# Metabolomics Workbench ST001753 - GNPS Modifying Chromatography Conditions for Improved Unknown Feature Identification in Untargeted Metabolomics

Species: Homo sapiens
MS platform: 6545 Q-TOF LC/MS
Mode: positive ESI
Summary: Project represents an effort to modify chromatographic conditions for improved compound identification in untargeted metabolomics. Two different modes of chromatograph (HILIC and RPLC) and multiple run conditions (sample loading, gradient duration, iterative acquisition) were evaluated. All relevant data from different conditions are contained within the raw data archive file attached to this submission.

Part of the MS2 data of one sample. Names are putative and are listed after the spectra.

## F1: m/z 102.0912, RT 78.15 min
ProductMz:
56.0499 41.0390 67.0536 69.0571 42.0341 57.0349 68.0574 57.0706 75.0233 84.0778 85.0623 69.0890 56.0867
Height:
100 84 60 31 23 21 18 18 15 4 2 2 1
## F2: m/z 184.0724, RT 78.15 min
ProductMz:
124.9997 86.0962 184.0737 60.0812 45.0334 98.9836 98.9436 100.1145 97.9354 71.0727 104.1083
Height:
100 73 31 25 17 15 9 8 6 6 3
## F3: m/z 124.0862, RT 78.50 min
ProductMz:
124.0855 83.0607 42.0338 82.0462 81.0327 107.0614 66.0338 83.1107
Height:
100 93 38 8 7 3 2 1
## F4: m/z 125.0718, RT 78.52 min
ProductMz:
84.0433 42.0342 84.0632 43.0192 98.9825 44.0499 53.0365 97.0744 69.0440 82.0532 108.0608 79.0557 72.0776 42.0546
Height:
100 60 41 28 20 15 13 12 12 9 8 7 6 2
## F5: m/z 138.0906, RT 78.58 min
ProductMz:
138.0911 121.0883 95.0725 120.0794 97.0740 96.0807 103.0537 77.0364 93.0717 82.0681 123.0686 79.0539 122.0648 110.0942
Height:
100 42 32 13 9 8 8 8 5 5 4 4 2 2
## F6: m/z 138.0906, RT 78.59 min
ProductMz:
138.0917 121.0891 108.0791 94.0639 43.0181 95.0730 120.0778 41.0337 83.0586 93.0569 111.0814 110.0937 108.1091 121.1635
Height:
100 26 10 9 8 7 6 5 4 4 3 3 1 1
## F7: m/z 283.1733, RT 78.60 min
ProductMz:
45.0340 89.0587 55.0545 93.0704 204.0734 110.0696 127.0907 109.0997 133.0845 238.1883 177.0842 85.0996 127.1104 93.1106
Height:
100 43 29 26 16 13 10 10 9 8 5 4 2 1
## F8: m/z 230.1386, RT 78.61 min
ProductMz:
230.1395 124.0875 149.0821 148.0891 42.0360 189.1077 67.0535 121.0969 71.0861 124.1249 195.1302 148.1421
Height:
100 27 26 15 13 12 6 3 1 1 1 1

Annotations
F1 (102.0912): Composition C5H12NO+; not identified further.
Peak formulas, by exact mass: m/z 67.0536 C5H7+ (loss of H2O + NH3); m/z 57.0706 C4H9+ (loss of CH3NO); m/z 57.0349 C3H5O+ (loss of C2H7N); m/z 56.0499 C3H6N+ (loss of C2H6O); m/z 42.0341 C2H4N+ (loss of C3H8O); m/z 41.0390 C3H5+ (loss of C2H7NO)
F2 (184.0724): Composition C5H15NO4P+; not identified further.
Peak formulas, by exact mass: m/z 184.0737 C5H15NO4P+ (precursor); m/z 124.9997 C2H6O4P+ (loss of C3H9N); m/z 98.9836 H4O4P+ (loss of C5H11N); m/z 86.0962 C5H12N+ (loss of H3PO4); m/z 60.0812 C3H10N+; m/z 45.0334 C2H5O+
F3 (124.0862): Composition C6H10N3+; not identified further.
Peak formulas, by exact mass: m/z 124.0855 C6H10N3+ (precursor); m/z 83.0607 C4H7N2+ (loss of C2H3N); m/z 42.0338 C2H4N+ (loss of C4H6N2)
F4 (125.0718): Composition C6H9N2O+; not identified further.
Peak formulas, by exact mass: m/z 97.0744 C5H9N2+ (loss of CO); m/z 84.0433 C4H6NO+ (loss of C2H3N); m/z 69.0440 C3H5N2+ (loss of C3H4O); m/z 44.0499 C2H6N+ (loss of C4H3NO); m/z 43.0192 C2H3O+ (loss of C4H6N2); m/z 42.0342 C2H4N+ (loss of C4H5NO)
F5 (138.0906): Likely formula C8H11NO ([M+H]+, ion C8H12NO+).
Peak formulas, by exact mass: m/z 138.0911 C8H12NO+ (precursor); m/z 120.0794 C8H10N+ (loss of H2O); m/z 103.0537 C8H7+ (loss of H2O + NH3); m/z 96.0807 C6H10N+ (loss of C2H2O); m/z 79.0539 C6H7+ (loss of C2H5NO)
Candidates, with the chance of each: 2,4,6-Trimethylpyridine 1-oxide, Cc1cc(C)[n+]([O-])c(C)c1 as [M+H]+ (25%); 1-hydroxy-2,4,5-trimethylpyridin-1-ium, Cc1cc(C)[n+](O)cc1C as [M]+ (13%); 1-hydroxy-2,3,6-trimethylpyridin-1-ium, Cc1ccc(C)[n+](O)c1C as [M]+ (9%); 1-hydroxy-2,3,4-trimethylpyridin-1-ium, Cc1cc[n+](O)c(C)c1C as [M]+ (7%); 2,3,5-trimethyl-1-oxidopyridin-1-ium, Cc1cc(C)c(C)[n+]([O-])c1 as [M+H]+ (4%); other (42%)
F6 (138.0906): Likely formula C8H11NO ([M+H]+, ion C8H12NO+).
Peak formulas, by exact mass: m/z 138.0917 C8H12NO+ (precursor); m/z 111.0814 C7H11O+ (loss of HCN); m/z 108.0791 C7H10N+ (loss of CH2O); m/z 94.0639 C6H8N+ (loss of C2H4O); m/z 43.0181 C2H3O+ (loss of C6H9N)
Candidates for C8H11NO [M+H]+, with the chance of each: 2,5-dimethyl-2-(oxiran-2-yl)pyrrole, CC1=NC(C)(C2CO2)C=C1 (13%); other (87%)
F7 (283.1733): [M+H]+ of C12H26O7: Hexaethylene glycol, OCCOCCOCCOCCOCCOCCO. Likely class: Organooxygen compounds.
Peak formulas, by exact mass: m/z 133.0845 C6H13O3+ (*CCOCCOCCO); m/z 109.0997 C8H13+; m/z 93.0704 C7H9+; m/z 89.0587 C4H9O2+ (*CCOCCO); m/z 85.0996 C6H13+; m/z 55.0545 C4H7+; m/z 45.0340 C2H5O+
Candidates for C12H26O7 [M+H]+, with the chance of each: Hexaethylene glycol, OCCOCCOCCOCCOCCOCCO (90%); other (10%)
F8 (230.1386): Composition C12H16N5+; not identified further. Likely class: Diazines.
Peak formulas, by exact mass: m/z 230.1395 C12H16N5+ (precursor); m/z 149.0821 C7H9N4+ (loss of C5H7N); m/z 124.0875 C6H10N3+; m/z 71.0861 C5H11+; m/z 67.0535 C5H7+
